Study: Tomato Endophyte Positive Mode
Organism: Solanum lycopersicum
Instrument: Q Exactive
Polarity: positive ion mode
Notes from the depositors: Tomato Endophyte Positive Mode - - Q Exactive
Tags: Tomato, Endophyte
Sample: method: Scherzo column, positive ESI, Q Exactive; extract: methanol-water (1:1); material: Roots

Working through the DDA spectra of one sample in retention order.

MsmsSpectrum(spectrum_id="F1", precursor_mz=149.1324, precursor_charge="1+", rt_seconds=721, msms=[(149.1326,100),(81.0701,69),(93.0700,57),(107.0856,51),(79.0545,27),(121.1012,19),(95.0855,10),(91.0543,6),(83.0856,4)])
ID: Composition C11H17+; not identified further.
Annotated peaks: m/z 79.0545 C6H7+ (loss of C5H10) | m/z 81.0701 C6H9+ (loss of C5H8) | m/z 83.0856 C6H11+ (loss of C5H6) | m/z 91.0543 C7H7+ (loss of C4H10) | m/z 93.0700 C7H9+ (loss of C4H8) | m/z 95.0855 C7H11+ (loss of C4H6) | m/z 107.0856 C8H11+ (loss of C3H6) | m/z 121.1012 C9H13+ (loss of C2H4) | m/z 149.1326 C11H17+ precursor

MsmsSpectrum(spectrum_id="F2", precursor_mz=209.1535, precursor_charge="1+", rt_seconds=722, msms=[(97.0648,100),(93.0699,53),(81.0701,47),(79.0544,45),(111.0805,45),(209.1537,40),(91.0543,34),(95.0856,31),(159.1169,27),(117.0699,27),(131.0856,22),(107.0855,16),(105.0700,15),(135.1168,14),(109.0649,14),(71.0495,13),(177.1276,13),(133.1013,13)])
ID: Composition C13H21O2+; not identified further.
Annotated peaks: m/z 71.0495 C4H7O+ | m/z 79.0544 C6H7+ | m/z 81.0701 C6H9+ | m/z 91.0543 C7H7+ | m/z 93.0699 C7H9+ | m/z 95.0856 C7H11+ | m/z 97.0648 C6H9O+ | m/z 105.0700 C8H9+ | m/z 107.0855 C8H11+ | m/z 109.0649 C7H9O+ | m/z 111.0805 C7H11O+ (loss of C6H10O) | m/z 131.0856 C10H11+ (loss of C3H10O2) | m/z 133.1013 C10H13+ (loss of C3H8O2) | m/z 135.1168 C10H15+ (loss of C3H6O2) | m/z 159.1169 C12H15+ (loss of CH6O2) | m/z 177.1276 C12H17O+ (loss of CH4O) | m/z 209.1537 C13H21O2+ precursor

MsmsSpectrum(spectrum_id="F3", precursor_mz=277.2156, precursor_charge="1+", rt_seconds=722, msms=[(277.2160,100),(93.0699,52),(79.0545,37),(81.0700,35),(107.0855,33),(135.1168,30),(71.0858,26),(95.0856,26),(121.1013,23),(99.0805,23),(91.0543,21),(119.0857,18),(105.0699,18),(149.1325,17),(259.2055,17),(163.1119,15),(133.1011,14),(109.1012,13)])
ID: Composition C18H29O2+; not identified further.
Annotated peaks: m/z 71.0858 C5H11+ | m/z 79.0545 C6H7+ | m/z 81.0700 C6H9+ | m/z 91.0543 C7H7+ | m/z 93.0699 C7H9+ | m/z 95.0856 C7H11+ | m/z 99.0805 C6H11O+ | m/z 105.0699 C8H9+ | m/z 107.0855 C8H11+ | m/z 109.1012 C8H13+ | m/z 119.0857 C9H11+ | m/z 121.1013 C9H13+ | m/z 133.1011 C10H13+ | m/z 135.1168 C10H15+ | m/z 149.1325 C11H17+ | m/z 163.1119 C11H15O+ | m/z 259.2055 C18H27O+ (loss of H2O) | m/z 277.2160 C18H29O2+ precursor

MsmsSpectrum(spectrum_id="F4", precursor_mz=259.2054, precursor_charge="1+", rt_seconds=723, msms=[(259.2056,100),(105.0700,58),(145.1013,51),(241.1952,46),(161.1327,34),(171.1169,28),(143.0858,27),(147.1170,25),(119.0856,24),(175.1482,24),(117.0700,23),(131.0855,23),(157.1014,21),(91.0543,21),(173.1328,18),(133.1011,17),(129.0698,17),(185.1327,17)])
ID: Composition C18H27O+; not identified further.
Annotated peaks: m/z 91.0543 C7H7+ | m/z 105.0700 C8H9+ | m/z 117.0700 C9H9+ | m/z 119.0856 C9H11+ | m/z 129.0698 C10H9+ | m/z 131.0855 C10H11+ | m/z 133.1011 C10H13+ | m/z 143.0858 C11H11+ | m/z 145.1013 C11H13+ | m/z 147.1170 C11H15+ | m/z 157.1014 C12H13+ | m/z 161.1327 C12H17+ (loss of C6H10O) | m/z 171.1169 C13H15+ (loss of C5H12O) | m/z 173.1328 C13H17+ (loss of C5H10O) | m/z 175.1482 C13H19+ (loss of C5H8O) | m/z 185.1327 C14H17+ (loss of C4H10O) | m/z 241.1952 C18H25+ (loss of H2O) | m/z 259.2056 C18H27O+ precursor

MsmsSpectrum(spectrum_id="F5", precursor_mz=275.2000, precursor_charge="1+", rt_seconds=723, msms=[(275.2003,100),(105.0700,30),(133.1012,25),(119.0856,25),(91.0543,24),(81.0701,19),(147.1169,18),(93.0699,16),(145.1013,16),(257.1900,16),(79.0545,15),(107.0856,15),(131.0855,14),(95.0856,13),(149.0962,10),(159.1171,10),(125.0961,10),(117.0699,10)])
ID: Composition C18H27O2+; not identified further.
Annotated peaks: m/z 79.0545 C6H7+ | m/z 81.0701 C6H9+ | m/z 91.0543 C7H7+ | m/z 93.0699 C7H9+ | m/z 95.0856 C7H11+ | m/z 105.0700 C8H9+ | m/z 107.0856 C8H11+ | m/z 117.0699 C9H9+ | m/z 119.0856 C9H11+ | m/z 125.0961 C8H13O+ | m/z 131.0855 C10H11+ | m/z 133.1012 C10H13+ | m/z 145.1013 C11H13+ | m/z 147.1169 C11H15+ | m/z 149.0962 C10H13O+ | m/z 159.1171 C12H15+ | m/z 257.1900 C18H25O+ (loss of H2O) | m/z 275.2003 C18H27O2+ precursor

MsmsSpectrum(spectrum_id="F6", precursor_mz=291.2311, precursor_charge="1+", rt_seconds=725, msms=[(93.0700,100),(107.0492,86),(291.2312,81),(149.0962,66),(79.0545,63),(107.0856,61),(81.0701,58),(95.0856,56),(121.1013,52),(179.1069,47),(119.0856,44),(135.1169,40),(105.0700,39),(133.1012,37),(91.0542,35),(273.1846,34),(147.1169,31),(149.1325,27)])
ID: Composition C19H31O2+; not identified further.
Annotated peaks: m/z 79.0545 C6H7+ | m/z 81.0701 C6H9+ | m/z 91.0542 C7H7+ | m/z 93.0700 C7H9+ | m/z 95.0856 C7H11+ | m/z 105.0700 C8H9+ | m/z 107.0492 C7H7O+ | m/z 107.0856 C8H11+ | m/z 119.0856 C9H11+ | m/z 121.1013 C9H13+ | m/z 133.1012 C10H13+ | m/z 135.1169 C10H15+ | m/z 147.1169 C11H15+ | m/z 149.0962 C10H13O+ | m/z 149.1325 C11H17+ | m/z 179.1069 C11H15O2+ | m/z 291.2312 C19H31O2+ precursor

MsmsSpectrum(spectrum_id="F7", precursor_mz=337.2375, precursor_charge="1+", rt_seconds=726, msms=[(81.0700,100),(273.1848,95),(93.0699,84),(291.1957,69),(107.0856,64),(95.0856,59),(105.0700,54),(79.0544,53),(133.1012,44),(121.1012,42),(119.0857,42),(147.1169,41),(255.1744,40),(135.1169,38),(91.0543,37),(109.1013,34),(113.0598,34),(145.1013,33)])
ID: Composition C20H33O4+; not identified further.
Annotated peaks: m/z 79.0544 C6H7+ | m/z 81.0700 C6H9+ | m/z 91.0543 C7H7+ | m/z 93.0699 C7H9+ | m/z 95.0856 C7H11+ | m/z 105.0700 C8H9+ | m/z 107.0856 C8H11+ | m/z 109.1013 C8H13+ | m/z 113.0598 C6H9O2+ | m/z 119.0857 C9H11+ | m/z 121.1012 C9H13+ | m/z 133.1012 C10H13+ | m/z 135.1169 C10H15+ | m/z 145.1013 C11H13+ | m/z 147.1169 C11H15+ | m/z 255.1744 C18H23O+ (loss of C2H10O3) | m/z 273.1848 C18H25O2+ (loss of C2H8O2) | m/z 291.1957 C18H27O3+ (loss of C2H6O)

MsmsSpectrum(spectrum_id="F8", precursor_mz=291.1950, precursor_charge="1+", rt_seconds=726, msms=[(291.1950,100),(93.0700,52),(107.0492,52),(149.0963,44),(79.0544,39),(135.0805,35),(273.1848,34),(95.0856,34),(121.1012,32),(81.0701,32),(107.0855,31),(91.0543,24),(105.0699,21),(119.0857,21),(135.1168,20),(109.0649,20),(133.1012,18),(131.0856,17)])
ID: Composition C18H27O3+; not identified further.
Annotated peaks: m/z 79.0544 C6H7+ | m/z 81.0701 C6H9+ | m/z 91.0543 C7H7+ | m/z 93.0700 C7H9+ | m/z 95.0856 C7H11+ | m/z 105.0699 C8H9+ | m/z 107.0492 C7H7O+ | m/z 107.0855 C8H11+ | m/z 109.0649 C7H9O+ | m/z 119.0857 C9H11+ | m/z 121.1012 C9H13+ | m/z 131.0856 C10H11+ | m/z 133.1012 C10H13+ | m/z 135.0805 C9H11O+ | m/z 135.1168 C10H15+ | m/z 149.0963 C10H13O+ | m/z 273.1848 C18H25O2+ (loss of H2O) | m/z 291.1950 C18H27O3+ precursor

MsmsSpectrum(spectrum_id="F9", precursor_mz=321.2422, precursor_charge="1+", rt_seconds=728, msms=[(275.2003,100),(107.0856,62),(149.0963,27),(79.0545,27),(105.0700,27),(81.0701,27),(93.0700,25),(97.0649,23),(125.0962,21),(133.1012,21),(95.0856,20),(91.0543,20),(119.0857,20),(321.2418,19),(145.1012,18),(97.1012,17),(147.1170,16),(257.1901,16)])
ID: Composition C20H33O3+; not identified further.
Annotated peaks: m/z 79.0545 C6H7+ | m/z 81.0701 C6H9+ | m/z 91.0543 C7H7+ | m/z 93.0700 C7H9+ | m/z 95.0856 C7H11+ | m/z 97.0649 C6H9O+ | m/z 97.1012 C7H13+ | m/z 105.0700 C8H9+ | m/z 107.0856 C8H11+ | m/z 119.0857 C9H11+ | m/z 125.0962 C8H13O+ | m/z 133.1012 C10H13+ | m/z 145.1012 C11H13+ | m/z 147.1170 C11H15+ | m/z 149.0963 C10H13O+ | m/z 257.1901 C18H25O+ (loss of C2H8O2) | m/z 275.2003 C18H27O2+ (loss of C2H6O) | m/z 321.2418 C20H33O3+ precursor

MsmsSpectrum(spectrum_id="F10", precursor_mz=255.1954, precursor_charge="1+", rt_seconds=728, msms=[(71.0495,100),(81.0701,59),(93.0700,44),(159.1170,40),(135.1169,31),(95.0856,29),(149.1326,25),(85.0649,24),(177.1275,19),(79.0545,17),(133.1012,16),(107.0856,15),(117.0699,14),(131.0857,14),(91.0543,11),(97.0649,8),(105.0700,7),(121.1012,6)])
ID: Composition C15H27O3+; not identified further.
Annotated peaks: m/z 71.0495 C4H7O+ | m/z 79.0545 C6H7+ | m/z 81.0701 C6H9+ | m/z 85.0649 C5H9O+ | m/z 91.0543 C7H7+ | m/z 93.0700 C7H9+ | m/z 95.0856 C7H11+ | m/z 97.0649 C6H9O+ | m/z 105.0700 C8H9+ | m/z 107.0856 C8H11+ | m/z 117.0699 C9H9+ | m/z 121.1012 C9H13+ | m/z 131.0857 C10H11+ | m/z 133.1012 C10H13+ | m/z 135.1169 C10H15+ | m/z 149.1326 C11H17+ | m/z 159.1170 C12H15+ (loss of C3H12O3) | m/z 177.1275 C12H17O+ (loss of C3H10O2)

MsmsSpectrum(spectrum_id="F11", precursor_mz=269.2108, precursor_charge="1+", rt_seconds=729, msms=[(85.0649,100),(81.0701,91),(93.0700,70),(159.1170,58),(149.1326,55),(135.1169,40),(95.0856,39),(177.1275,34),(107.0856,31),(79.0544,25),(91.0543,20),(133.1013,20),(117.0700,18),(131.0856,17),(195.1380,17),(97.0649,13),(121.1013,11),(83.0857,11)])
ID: Tentative composition C16H29O3+.
Annotated peaks: m/z 79.0544 C6H7+ | m/z 81.0701 C6H9+ | m/z 83.0857 C6H11+ | m/z 85.0649 C5H9O+ | m/z 91.0543 C7H7+ | m/z 93.0700 C7H9+ | m/z 95.0856 C7H11+ | m/z 97.0649 C6H9O+ | m/z 107.0856 C8H11+ | m/z 117.0700 C9H9+ | m/z 121.1013 C9H13+ | m/z 131.0856 C10H11+ | m/z 133.1013 C10H13+ | m/z 135.1169 C10H15+ | m/z 149.1326 C11H17+ | m/z 195.1380 C12H19O2+ (loss of C4H10O)

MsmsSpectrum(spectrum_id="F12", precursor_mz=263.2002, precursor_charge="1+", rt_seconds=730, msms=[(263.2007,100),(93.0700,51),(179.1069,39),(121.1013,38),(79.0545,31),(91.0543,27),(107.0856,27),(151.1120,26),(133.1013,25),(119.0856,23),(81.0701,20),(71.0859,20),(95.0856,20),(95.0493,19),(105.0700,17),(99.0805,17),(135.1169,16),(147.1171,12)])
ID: Composition C17H27O2+; not identified further.
Annotated peaks: m/z 71.0859 C5H11+ | m/z 79.0545 C6H7+ | m/z 81.0701 C6H9+ | m/z 91.0543 C7H7+ | m/z 93.0700 C7H9+ | m/z 95.0493 C6H7O+ | m/z 95.0856 C7H11+ | m/z 99.0805 C6H11O+ | m/z 105.0700 C8H9+ | m/z 107.0856 C8H11+ | m/z 119.0856 C9H11+ | m/z 121.1013 C9H13+ | m/z 133.1013 C10H13+ | m/z 135.1169 C10H15+ | m/z 147.1171 C11H15+ | m/z 151.1120 C10H15O+ | m/z 179.1069 C11H15O2+ (loss of C6H12) | m/z 263.2007 C17H27O2+ precursor

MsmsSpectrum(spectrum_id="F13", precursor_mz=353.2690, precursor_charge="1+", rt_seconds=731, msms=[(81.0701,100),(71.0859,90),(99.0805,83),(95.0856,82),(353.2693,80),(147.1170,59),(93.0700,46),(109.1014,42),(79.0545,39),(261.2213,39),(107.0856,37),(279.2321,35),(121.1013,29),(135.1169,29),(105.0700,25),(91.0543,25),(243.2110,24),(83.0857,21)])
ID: Composition C21H37O4+; not identified further.
Annotated peaks: m/z 71.0859 C5H11+ | m/z 79.0545 C6H7+ | m/z 81.0701 C6H9+ | m/z 83.0857 C6H11+ | m/z 91.0543 C7H7+ | m/z 93.0700 C7H9+ | m/z 95.0856 C7H11+ | m/z 99.0805 C6H11O+ | m/z 105.0700 C8H9+ | m/z 107.0856 C8H11+ | m/z 109.1014 C8H13+ | m/z 121.1013 C9H13+ | m/z 135.1169 C10H15+ | m/z 147.1170 C11H15+ | m/z 243.2110 C18H27+ | m/z 261.2213 C18H29O+ (loss of C3H8O3) | m/z 279.2321 C18H31O2+ (loss of C3H6O2) | m/z 353.2693 C21H37O4+ precursor

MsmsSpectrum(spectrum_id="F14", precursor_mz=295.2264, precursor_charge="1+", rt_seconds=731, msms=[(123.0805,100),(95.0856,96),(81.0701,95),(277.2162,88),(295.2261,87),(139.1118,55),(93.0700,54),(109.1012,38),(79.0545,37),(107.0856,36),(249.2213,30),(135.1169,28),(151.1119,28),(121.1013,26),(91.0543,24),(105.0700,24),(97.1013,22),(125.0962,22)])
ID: Composition C18H31O3+; not identified further.
Annotated peaks: m/z 79.0545 C6H7+ | m/z 81.0701 C6H9+ | m/z 91.0543 C7H7+ | m/z 93.0700 C7H9+ | m/z 95.0856 C7H11+ | m/z 97.1013 C7H13+ | m/z 105.0700 C8H9+ | m/z 107.0856 C8H11+ | m/z 109.1012 C8H13+ | m/z 121.1013 C9H13+ | m/z 123.0805 C8H11O+ | m/z 125.0962 C8H13O+ | m/z 135.1169 C10H15+ | m/z 139.1118 C9H15O+ | m/z 151.1119 C10H15O+ | m/z 249.2213 C17H29O+ (loss of CH2O2) | m/z 277.2162 C18H29O2+ (loss of H2O) | m/z 295.2261 C18H31O3+ precursor

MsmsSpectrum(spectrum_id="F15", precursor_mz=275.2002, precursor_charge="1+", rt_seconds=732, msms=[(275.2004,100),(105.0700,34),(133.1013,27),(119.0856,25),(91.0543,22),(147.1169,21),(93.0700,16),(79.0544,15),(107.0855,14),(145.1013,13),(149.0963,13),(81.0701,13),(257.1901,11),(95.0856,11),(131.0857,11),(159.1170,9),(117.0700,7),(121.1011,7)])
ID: Composition C18H27O2+; not identified further. Likely class: Fatty Acyls.
Annotated peaks: m/z 79.0544 C6H7+ | m/z 81.0701 C6H9+ | m/z 91.0543 C7H7+ | m/z 93.0700 C7H9+ | m/z 95.0856 C7H11+ | m/z 105.0700 C8H9+ | m/z 107.0855 C8H11+ | m/z 117.0700 C9H9+ | m/z 119.0856 C9H11+ | m/z 121.1011 C9H13+ | m/z 131.0857 C10H11+ | m/z 133.1013 C10H13+ | m/z 145.1013 C11H13+ | m/z 147.1169 C11H15+ | m/z 149.0963 C10H13O+ | m/z 159.1170 C12H15+ | m/z 257.1901 C18H25O+ (loss of H2O) | m/z 275.2004 C18H27O2+ precursor

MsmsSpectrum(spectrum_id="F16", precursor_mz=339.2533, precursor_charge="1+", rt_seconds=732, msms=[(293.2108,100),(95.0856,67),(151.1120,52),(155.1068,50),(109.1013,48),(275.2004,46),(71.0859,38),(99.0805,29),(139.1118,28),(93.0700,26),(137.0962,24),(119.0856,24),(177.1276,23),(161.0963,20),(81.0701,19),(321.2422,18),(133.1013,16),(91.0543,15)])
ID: Composition C20H35O4+; not identified further. Likely class: Fatty Acyls.
Annotated peaks: m/z 71.0859 C5H11+ | m/z 81.0701 C6H9+ | m/z 91.0543 C7H7+ | m/z 93.0700 C7H9+ | m/z 95.0856 C7H11+ | m/z 99.0805 C6H11O+ | m/z 109.1013 C8H13+ | m/z 119.0856 C9H11+ | m/z 133.1013 C10H13+ | m/z 137.0962 C9H13O+ | m/z 139.1118 C9H15O+ | m/z 151.1120 C10H15O+ | m/z 155.1068 C9H15O2+ | m/z 161.0963 C11H13O+ | m/z 177.1276 C12H17O+ | m/z 275.2004 C18H27O2+ (loss of C2H8O2) | m/z 293.2108 C18H29O3+ (loss of C2H6O) | m/z 321.2422 C20H33O3+ (loss of H2O)

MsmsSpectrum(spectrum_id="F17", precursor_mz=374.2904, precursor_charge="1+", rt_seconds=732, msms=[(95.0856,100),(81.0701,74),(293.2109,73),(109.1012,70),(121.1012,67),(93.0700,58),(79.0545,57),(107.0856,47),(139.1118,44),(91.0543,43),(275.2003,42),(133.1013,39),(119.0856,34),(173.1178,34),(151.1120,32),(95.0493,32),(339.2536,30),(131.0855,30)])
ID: Tentative composition C20H40NO5+. Another ion of the same compound would help confirm this.
Annotated peaks: m/z 79.0545 C6H7+ | m/z 81.0701 C6H9+ | m/z 91.0543 C7H7+ | m/z 93.0700 C7H9+ | m/z 95.0493 C6H7O+ | m/z 95.0856 C7H11+ | m/z 107.0856 C8H11+ | m/z 109.1012 C8H13+ | m/z 119.0856 C9H11+ | m/z 121.1012 C9H13+ | m/z 131.0855 C10H11+ | m/z 133.1013 C10H13+ | m/z 139.1118 C9H15O+ | m/z 151.1120 C10H15O+ | m/z 173.1178 C9H17O3+ | m/z 275.2003 C18H27O2+ (loss of C2H13NO3) | m/z 293.2109 C18H29O3+ (loss of C2H11NO2) | m/z 339.2536 C20H35O4+ (loss of H2O + NH3)

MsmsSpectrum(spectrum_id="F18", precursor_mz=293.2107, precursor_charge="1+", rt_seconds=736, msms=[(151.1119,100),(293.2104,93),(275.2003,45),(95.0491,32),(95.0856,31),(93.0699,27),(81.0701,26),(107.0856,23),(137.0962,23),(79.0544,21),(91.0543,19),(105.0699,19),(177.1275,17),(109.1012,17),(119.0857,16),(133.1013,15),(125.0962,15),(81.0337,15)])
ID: Composition C18H29O3+; not identified further.
Annotated peaks: m/z 79.0544 C6H7+ | m/z 81.0337 C5H5O+ | m/z 81.0701 C6H9+ | m/z 91.0543 C7H7+ | m/z 93.0699 C7H9+ | m/z 95.0491 C6H7O+ | m/z 95.0856 C7H11+ | m/z 105.0699 C8H9+ | m/z 107.0856 C8H11+ | m/z 109.1012 C8H13+ | m/z 119.0857 C9H11+ | m/z 125.0962 C8H13O+ | m/z 133.1013 C10H13+ | m/z 137.0962 C9H13O+ | m/z 151.1119 C10H15O+ | m/z 177.1275 C12H17O+ | m/z 275.2003 C18H27O2+ (loss of H2O) | m/z 293.2104 C18H29O3+ precursor

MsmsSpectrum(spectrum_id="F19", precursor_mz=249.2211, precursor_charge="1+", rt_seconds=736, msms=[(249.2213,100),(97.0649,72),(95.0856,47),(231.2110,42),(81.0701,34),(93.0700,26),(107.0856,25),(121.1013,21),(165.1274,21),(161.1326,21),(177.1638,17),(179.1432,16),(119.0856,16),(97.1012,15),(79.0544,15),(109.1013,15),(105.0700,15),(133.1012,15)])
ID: Composition C17H29O+; not identified further.
Annotated peaks: m/z 79.0544 C6H7+ | m/z 81.0701 C6H9+ | m/z 93.0700 C7H9+ | m/z 95.0856 C7H11+ | m/z 97.0649 C6H9O+ | m/z 97.1012 C7H13+ | m/z 105.0700 C8H9+ | m/z 107.0856 C8H11+ | m/z 109.1013 C8H13+ | m/z 119.0856 C9H11+ | m/z 121.1013 C9H13+ | m/z 133.1012 C10H13+ | m/z 161.1326 C12H17+ (loss of C5H12O) | m/z 165.1274 C11H17O+ (loss of C6H12) | m/z 177.1638 C13H21+ (loss of C4H8O) | m/z 179.1432 C12H19O+ (loss of C5H10) | m/z 231.2110 C17H27+ (loss of H2O) | m/z 249.2213 C17H29O+ precursor

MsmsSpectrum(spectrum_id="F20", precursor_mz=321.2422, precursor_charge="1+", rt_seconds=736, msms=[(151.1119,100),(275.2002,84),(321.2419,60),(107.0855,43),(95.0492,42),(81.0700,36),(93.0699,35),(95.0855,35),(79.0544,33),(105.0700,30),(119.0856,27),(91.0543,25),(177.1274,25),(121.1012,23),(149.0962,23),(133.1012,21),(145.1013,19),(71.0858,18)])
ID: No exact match. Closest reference: FA 18:3;O2 ([M+H-H2O]+ 293.2111), shifted by +28.0313 (+C2H4). Ion formula C20H33O3+. Reads as C2H4 more (chain two carbons longer, or two methyls). The scaffold is a hypothesis.
Annotated peaks: m/z 79.0544 C6H7+ | m/z 81.0700 C6H9+ | m/z 91.0543 C7H7+ | m/z 93.0699 C7H9+ | m/z 95.0492 C6H7O+ | m/z 95.0855 C7H11+ | m/z 105.0700 C8H9+ | m/z 107.0855 C8H11+ | m/z 119.0856 C9H11+ | m/z 121.1012 C9H13+ | m/z 133.1012 C10H13+ | m/z 145.1013 C11H13+ | m/z 149.0962 C10H13O+ | m/z 151.1119 C10H15O+ | m/z 177.1274 C12H17O+ | m/z 275.2002 C18H27O2+ (loss of C2H6O) | m/z 321.2419 C20H33O3+ precursor

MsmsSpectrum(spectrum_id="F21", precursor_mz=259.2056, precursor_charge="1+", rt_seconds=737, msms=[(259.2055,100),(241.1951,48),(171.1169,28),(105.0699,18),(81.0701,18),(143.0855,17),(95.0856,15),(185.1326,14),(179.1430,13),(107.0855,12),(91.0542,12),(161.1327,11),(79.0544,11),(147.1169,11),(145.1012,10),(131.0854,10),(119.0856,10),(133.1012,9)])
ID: Composition C18H27O+; not identified further.
Annotated peaks: m/z 79.0544 C6H7+ | m/z 81.0701 C6H9+ | m/z 91.0542 C7H7+ | m/z 95.0856 C7H11+ | m/z 105.0699 C8H9+ | m/z 107.0855 C8H11+ | m/z 119.0856 C9H11+ | m/z 131.0854 C10H11+ | m/z 133.1012 C10H13+ | m/z 143.0855 C11H11+ | m/z 145.1012 C11H13+ | m/z 147.1169 C11H15+ | m/z 161.1327 C12H17+ (loss of C6H10O) | m/z 171.1169 C13H15+ (loss of C5H12O) | m/z 179.1430 C12H19O+ (loss of C6H8) | m/z 185.1326 C14H17+ (loss of C4H10O) | m/z 241.1951 C18H25+ (loss of H2O) | m/z 259.2055 C18H27O+ precursor

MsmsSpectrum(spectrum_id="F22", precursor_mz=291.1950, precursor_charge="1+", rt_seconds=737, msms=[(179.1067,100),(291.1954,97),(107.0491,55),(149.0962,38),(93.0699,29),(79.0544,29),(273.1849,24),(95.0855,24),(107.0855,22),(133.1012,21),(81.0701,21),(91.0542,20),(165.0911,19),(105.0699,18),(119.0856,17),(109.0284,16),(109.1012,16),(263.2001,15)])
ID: Composition C18H27O3+; not identified further.
Annotated peaks: m/z 79.0544 C6H7+ | m/z 81.0701 C6H9+ | m/z 91.0542 C7H7+ | m/z 93.0699 C7H9+ | m/z 95.0855 C7H11+ | m/z 105.0699 C8H9+ | m/z 107.0491 C7H7O+ | m/z 107.0855 C8H11+ | m/z 109.0284 C6H5O2+ | m/z 109.1012 C8H13+ | m/z 119.0856 C9H11+ | m/z 133.1012 C10H13+ | m/z 149.0962 C10H13O+ | m/z 165.0911 C10H13O2+ | m/z 179.1067 C11H15O2+ | m/z 263.2001 C17H27O2+ (loss of CO) | m/z 273.1849 C18H25O2+ (loss of H2O) | m/z 291.1954 C18H27O3+ precursor

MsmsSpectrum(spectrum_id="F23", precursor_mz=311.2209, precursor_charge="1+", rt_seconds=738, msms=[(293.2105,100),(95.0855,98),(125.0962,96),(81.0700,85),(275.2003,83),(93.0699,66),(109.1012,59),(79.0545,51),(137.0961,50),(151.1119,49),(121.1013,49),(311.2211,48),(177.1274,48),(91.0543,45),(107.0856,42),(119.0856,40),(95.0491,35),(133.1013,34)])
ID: Composition C18H31O4+; not identified further.
Annotated peaks: m/z 79.0545 C6H7+ | m/z 81.0700 C6H9+ | m/z 91.0543 C7H7+ | m/z 93.0699 C7H9+ | m/z 95.0491 C6H7O+ | m/z 95.0855 C7H11+ | m/z 107.0856 C8H11+ | m/z 109.1012 C8H13+ | m/z 119.0856 C9H11+ | m/z 121.1013 C9H13+ | m/z 125.0962 C8H13O+ | m/z 133.1013 C10H13+ | m/z 137.0961 C9H13O+ | m/z 151.1119 C10H15O+ | m/z 177.1274 C12H17O+ | m/z 275.2003 C18H27O2+ (loss of 2 H2O) | m/z 293.2105 C18H29O3+ (loss of H2O) | m/z 311.2211 C18H31O4+ precursor

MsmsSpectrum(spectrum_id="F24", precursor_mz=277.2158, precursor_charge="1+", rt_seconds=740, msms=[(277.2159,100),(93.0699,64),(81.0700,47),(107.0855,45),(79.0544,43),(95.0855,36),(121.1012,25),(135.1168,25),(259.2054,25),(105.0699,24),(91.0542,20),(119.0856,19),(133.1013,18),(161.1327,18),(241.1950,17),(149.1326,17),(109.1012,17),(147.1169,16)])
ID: Composition C18H29O2+; not identified further.
Annotated peaks: m/z 79.0544 C6H7+ | m/z 81.0700 C6H9+ | m/z 91.0542 C7H7+ | m/z 93.0699 C7H9+ | m/z 95.0855 C7H11+ | m/z 105.0699 C8H9+ | m/z 107.0855 C8H11+ | m/z 109.1012 C8H13+ | m/z 119.0856 C9H11+ | m/z 121.1012 C9H13+ | m/z 133.1013 C10H13+ | m/z 135.1168 C10H15+ | m/z 147.1169 C11H15+ | m/z 149.1326 C11H17+ | m/z 161.1327 C12H17+ | m/z 241.1950 C18H25+ (loss of 2 H2O) | m/z 259.2054 C18H27O+ (loss of H2O) | m/z 277.2159 C18H29O2+ precursor

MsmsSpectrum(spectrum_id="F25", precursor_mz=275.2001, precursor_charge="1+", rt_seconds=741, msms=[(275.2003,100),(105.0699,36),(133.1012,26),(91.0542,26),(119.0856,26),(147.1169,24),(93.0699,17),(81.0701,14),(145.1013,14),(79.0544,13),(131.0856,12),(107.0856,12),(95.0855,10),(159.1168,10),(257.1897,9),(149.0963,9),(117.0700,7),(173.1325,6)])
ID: Composition C18H27O2+; not identified further.
Annotated peaks: m/z 79.0544 C6H7+ | m/z 81.0701 C6H9+ | m/z 91.0542 C7H7+ | m/z 93.0699 C7H9+ | m/z 95.0855 C7H11+ | m/z 105.0699 C8H9+ | m/z 107.0856 C8H11+ | m/z 117.0700 C9H9+ | m/z 119.0856 C9H11+ | m/z 131.0856 C10H11+ | m/z 133.1012 C10H13+ | m/z 145.1013 C11H13+ | m/z 147.1169 C11H15+ | m/z 149.0963 C10H13O+ | m/z 159.1168 C12H15+ | m/z 173.1325 C13H17+ | m/z 257.1897 C18H25O+ (loss of H2O) | m/z 275.2003 C18H27O2+ precursor

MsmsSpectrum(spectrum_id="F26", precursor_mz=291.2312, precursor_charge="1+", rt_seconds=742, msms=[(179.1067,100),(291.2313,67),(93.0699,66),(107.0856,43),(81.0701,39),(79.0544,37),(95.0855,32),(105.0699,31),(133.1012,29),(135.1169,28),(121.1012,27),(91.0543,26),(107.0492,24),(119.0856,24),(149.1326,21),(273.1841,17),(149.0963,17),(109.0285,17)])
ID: Composition C19H31O2+; not identified further.
Annotated peaks: m/z 79.0544 C6H7+ | m/z 81.0701 C6H9+ | m/z 91.0543 C7H7+ | m/z 93.0699 C7H9+ | m/z 95.0855 C7H11+ | m/z 105.0699 C8H9+ | m/z 107.0492 C7H7O+ | m/z 107.0856 C8H11+ | m/z 109.0285 C6H5O2+ | m/z 119.0856 C9H11+ | m/z 121.1012 C9H13+ | m/z 133.1012 C10H13+ | m/z 135.1169 C10H15+ | m/z 149.0963 C10H13O+ | m/z 149.1326 C11H17+ | m/z 179.1067 C11H15O2+ | m/z 291.2313 C19H31O2+ precursor

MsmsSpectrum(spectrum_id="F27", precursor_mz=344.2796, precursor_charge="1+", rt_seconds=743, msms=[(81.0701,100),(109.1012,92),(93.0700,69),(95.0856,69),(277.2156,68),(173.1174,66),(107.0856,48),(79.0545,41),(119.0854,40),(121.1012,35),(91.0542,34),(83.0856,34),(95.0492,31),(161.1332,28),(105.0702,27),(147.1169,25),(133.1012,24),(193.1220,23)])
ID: Ion C19H38NO4+, likely [M+NH4]+ of C19H34O4; structure open.
Annotated peaks: m/z 79.0545 C6H7+ | m/z 81.0701 C6H9+ | m/z 83.0856 C6H11+ | m/z 91.0542 C7H7+ | m/z 93.0700 C7H9+ | m/z 95.0492 C6H7O+ | m/z 95.0856 C7H11+ | m/z 105.0702 C8H9+ | m/z 107.0856 C8H11+ | m/z 109.1012 C8H13+ | m/z 119.0854 C9H11+ | m/z 121.1012 C9H13+ | m/z 133.1012 C10H13+ | m/z 147.1169 C11H15+ | m/z 161.1332 C12H17+ | m/z 173.1174 C9H17O3+ | m/z 277.2156 C18H29O2+ (loss of CH9NO2)

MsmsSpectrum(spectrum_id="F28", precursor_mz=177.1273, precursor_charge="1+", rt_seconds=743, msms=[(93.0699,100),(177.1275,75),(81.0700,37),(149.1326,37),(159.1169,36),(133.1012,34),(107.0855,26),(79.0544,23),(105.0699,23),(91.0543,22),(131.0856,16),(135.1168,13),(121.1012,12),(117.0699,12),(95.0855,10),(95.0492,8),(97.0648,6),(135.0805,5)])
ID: Composition C12H17O+; not identified further.
Annotated peaks: m/z 79.0544 C6H7+ (loss of C6H10O) | m/z 81.0700 C6H9+ (loss of C6H8O) | m/z 91.0543 C7H7+ (loss of C5H10O) | m/z 93.0699 C7H9+ (loss of C5H8O) | m/z 95.0492 C6H7O+ (loss of C6H10) | m/z 95.0855 C7H11+ (loss of C5H6O) | m/z 97.0648 C6H9O+ (loss of C6H8) | m/z 105.0699 C8H9+ (loss of C4H8O) | m/z 107.0855 C8H11+ (loss of C4H6O) | m/z 117.0699 C9H9+ (loss of C3H8O) | m/z 121.1012 C9H13+ (loss of C3H4O) | m/z 131.0856 C10H11+ (loss of C2H6O) | m/z 133.1012 C10H13+ (loss of C2H4O) | m/z 135.0805 C9H11O+ (loss of C3H6) | m/z 135.1168 C10H15+ (loss of C2H2O) | m/z 149.1326 C11H17+ (loss of CO) | m/z 159.1169 C12H15+ (loss of H2O) | m/z 177.1275 C12H17O+ precursor

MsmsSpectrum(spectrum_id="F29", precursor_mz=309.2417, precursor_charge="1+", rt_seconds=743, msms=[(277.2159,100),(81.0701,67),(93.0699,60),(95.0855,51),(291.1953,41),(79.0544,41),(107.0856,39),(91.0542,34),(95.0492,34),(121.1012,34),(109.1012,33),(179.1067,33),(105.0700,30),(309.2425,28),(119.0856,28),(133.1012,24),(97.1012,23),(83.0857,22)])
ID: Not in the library, but it fragments like FA 18:3;O offset by +14.0157 = +CH2. Likely C19H32O3, observed as [M+H]+. The link is tentative.
Annotated peaks: m/z 79.0544 C6H7+ | m/z 81.0701 C6H9+ | m/z 83.0857 C6H11+ | m/z 91.0542 C7H7+ | m/z 93.0699 C7H9+ | m/z 95.0492 C6H7O+ | m/z 95.0855 C7H11+ | m/z 97.1012 C7H13+ | m/z 105.0700 C8H9+ | m/z 107.0856 C8H11+ | m/z 109.1012 C8H13+ | m/z 119.0856 C9H11+ | m/z 121.1012 C9H13+ | m/z 133.1012 C10H13+ | m/z 277.2159 C18H29O2+ (loss of CH4O) | m/z 309.2425 C19H33O3+ precursor
